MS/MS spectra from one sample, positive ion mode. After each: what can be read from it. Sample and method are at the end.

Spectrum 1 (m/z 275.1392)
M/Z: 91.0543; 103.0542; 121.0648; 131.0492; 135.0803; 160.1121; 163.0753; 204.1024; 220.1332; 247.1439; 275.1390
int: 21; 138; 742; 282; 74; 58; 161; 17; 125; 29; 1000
ion: -; C8H7+ (loss of C7H12N2O3); C8H9O+ (loss of C7H10N2O2); C9H7O+ (loss of C6H12N2O2); C9H11O+ (loss of C6H8N2O2); C11H14N+ (loss of C4H5NO3); C10H11O2+ (loss of C5H8N2O); -; C13H18NO2+ (loss of C2HNO); -; precursor
Ion formula C15H19N2O3+; adduct and structure open. (p = 0.97). Eluted at 169 s.

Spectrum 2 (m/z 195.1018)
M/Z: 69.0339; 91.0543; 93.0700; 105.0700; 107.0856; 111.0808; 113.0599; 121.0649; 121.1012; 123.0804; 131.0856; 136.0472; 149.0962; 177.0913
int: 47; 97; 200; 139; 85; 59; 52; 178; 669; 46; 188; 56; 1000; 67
ion: C4H5O+ (loss of C7H10O2); C7H7+ (loss of C4H8O3); C7H9+ (loss of C4H6O3); C8H9+ (loss of C3H6O3); C8H11+ (loss of C3H4O3); C7H11O+ (loss of C4H4O2); C6H9O2+ (loss of C5H6O); C8H9O+ (loss of C3H6O2); C9H13+ (loss of C2H2O3); C8H11O+ (loss of C3H4O2); C10H11+ (loss of CH2O2 + H2O); -; C10H13O+ (loss of CH2O2); C11H13O2+ (loss of H2O)
Ion formula C11H15O3+; adduct and structure open. (p = 1.00). Eluted at 174 s.

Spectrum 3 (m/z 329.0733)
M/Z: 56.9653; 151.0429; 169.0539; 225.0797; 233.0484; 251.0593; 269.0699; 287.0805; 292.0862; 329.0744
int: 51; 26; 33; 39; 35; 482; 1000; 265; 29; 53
No confident match or formula. Eluted at 175 s.

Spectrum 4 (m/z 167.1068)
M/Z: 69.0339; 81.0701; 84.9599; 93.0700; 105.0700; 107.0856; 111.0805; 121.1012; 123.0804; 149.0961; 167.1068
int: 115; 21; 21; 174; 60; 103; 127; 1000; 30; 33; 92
ion: C4H5O+ (loss of C6H10O); -; -; C7H9+ (loss of C3H6O2); C8H9+ (loss of C2H6O2); C8H11+ (loss of C2H4O2); C7H11O+ (loss of C3H4O); C9H13+ (loss of CH2O2); -; -; precursor
Ion formula C10H15O2+; adduct and structure open. (p = 1.00). Eluted at 177 s.

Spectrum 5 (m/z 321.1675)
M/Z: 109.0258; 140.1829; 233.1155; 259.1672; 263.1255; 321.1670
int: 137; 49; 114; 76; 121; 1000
ion: C4H6NaO2+; -; C12H18NaO3+ (loss of C4H8O2); C15H24NaO2+ (loss of CH2O3); C13H20NaO4+ (loss of C3H6O); precursor
Ion formula C16H26NaO5+; adduct and structure open. (p = 0.94). Eluted at 177 s.

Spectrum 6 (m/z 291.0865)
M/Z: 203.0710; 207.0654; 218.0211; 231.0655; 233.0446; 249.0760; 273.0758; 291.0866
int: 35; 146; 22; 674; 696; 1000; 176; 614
ion: C12H11O3+ (loss of C3H4O3); C11H11O4+ (loss of C4H4O2); -; C13H11O4+ (loss of C2H4O2); C12H9O5+ (loss of C3H6O); C13H13O5+ (loss of C2H2O); C15H13O5+ (loss of H2O); precursor
C15H14O6, seen as [M+H]+. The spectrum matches Fonsecin, COc1cc(O)cc2cc3c(c(O)c12)C(=O)CC(C)(O)O3 (MSI level 2). Compound class: Naphthopyrans. Eluted at 177 s.

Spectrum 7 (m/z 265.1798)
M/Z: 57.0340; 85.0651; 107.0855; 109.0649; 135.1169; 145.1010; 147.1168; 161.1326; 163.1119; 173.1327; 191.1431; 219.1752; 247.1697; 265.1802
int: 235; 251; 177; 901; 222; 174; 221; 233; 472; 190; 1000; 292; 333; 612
ion: -; -; C8H11+ (loss of C8H14O3); C7H9O+ (loss of C9H16O2); C10H15+ (loss of C6H10O3); C11H13+ (loss of C5H12O3); C11H15+ (loss of C5H10O3); C12H17+ (loss of C4H8O3); C11H15O+ (loss of C5H10O2); C13H17+ (loss of C3H8O3); C13H19O+ (loss of C3H6O2); C15H23O+ (loss of CH2O2); C16H23O2+ (loss of H2O); precursor
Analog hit: Walleminone | C=C1CC(O)C(O)C(C)C(=O)CC2C1CC2(C)C | [M+H-H2O]+ | delta +30.0106 | +CH2O. 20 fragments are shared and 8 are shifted. That gives C16H25O3+. The scaffold is a hypothesis. Eluted at 178 s.

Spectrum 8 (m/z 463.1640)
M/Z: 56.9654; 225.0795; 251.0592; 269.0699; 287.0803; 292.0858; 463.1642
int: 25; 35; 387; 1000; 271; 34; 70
Unassigned. Eluted at 179 s.

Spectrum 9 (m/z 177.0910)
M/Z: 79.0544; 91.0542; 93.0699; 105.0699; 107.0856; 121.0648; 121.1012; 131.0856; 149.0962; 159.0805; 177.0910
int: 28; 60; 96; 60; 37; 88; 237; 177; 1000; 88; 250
ion: -; C7H7+ (loss of C4H6O2); C7H9+ (loss of C4H4O2); C8H9+ (loss of C3H4O2); -; C8H9O+ (loss of C3H4O); C9H13+ (loss of C2O2); C10H11+ (loss of CH2O2); C10H13O+ (loss of CO); C11H11O+ (loss of H2O); precursor
Ion formula C11H13O2+; adduct and structure open. (p = 1.00). Eluted at 181 s.

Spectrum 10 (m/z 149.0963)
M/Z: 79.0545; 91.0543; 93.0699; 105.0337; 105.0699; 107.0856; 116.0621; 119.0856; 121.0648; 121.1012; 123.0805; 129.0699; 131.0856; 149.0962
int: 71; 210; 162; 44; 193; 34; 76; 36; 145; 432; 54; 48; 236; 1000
ion: C6H7+ (loss of C4H6O); C7H7+ (loss of C3H6O); C7H9+ (loss of C3H4O); C7H5O+ (loss of C3H8); C8H9+ (loss of C2H4O); C8H11+ (loss of C2H2O); C9H8+•; C9H11+ (loss of CH2O); C8H9O+ (loss of C2H4); C9H13+ (loss of CO); C8H11O+ (loss of C2H2); -; C10H11+ (loss of H2O); precursor
Ion formula C10H13O+; adduct and structure open. (p = 1.00). Eluted at 189 s.

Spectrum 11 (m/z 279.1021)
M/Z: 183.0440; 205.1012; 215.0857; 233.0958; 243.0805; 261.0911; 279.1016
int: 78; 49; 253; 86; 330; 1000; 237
ion: C12H7O2+ (loss of C6H8O); C16H13+ (loss of C2H2O3); C17H11+ (loss of CH2O2 + H2O); C17H13O+ (loss of CH2O2); C18H11O+ (loss of 2 H2O); C18H13O2+ (loss of H2O); precursor
Ion formula C18H15O3+; adduct and structure open. (p = 1.00). Eluted at 199 s.

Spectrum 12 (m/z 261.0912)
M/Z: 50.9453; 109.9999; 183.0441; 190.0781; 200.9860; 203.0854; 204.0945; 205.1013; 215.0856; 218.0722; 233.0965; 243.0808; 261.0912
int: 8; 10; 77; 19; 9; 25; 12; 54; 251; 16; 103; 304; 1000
ion: -; -; C12H7O2+ (loss of C6H6); -; -; C16H11+ (loss of C2H2O2); -; C16H13+ (loss of C2O2); C17H11+ (loss of CH2O2); -; C17H13O+ (loss of CO); C18H11O+ (loss of H2O); precursor
Ion formula C18H13O2+; adduct and structure open. (p = 1.00). Eluted at 202 s.

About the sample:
Mass spectrometer: Q Exactive
Preparation in this study: Natural product library plates analysed by LC-MS/MS, Q Exactive, positive ionisation mode.
This injection: material: natural product library plate; method: Q Exactive, positive mode
Dataset: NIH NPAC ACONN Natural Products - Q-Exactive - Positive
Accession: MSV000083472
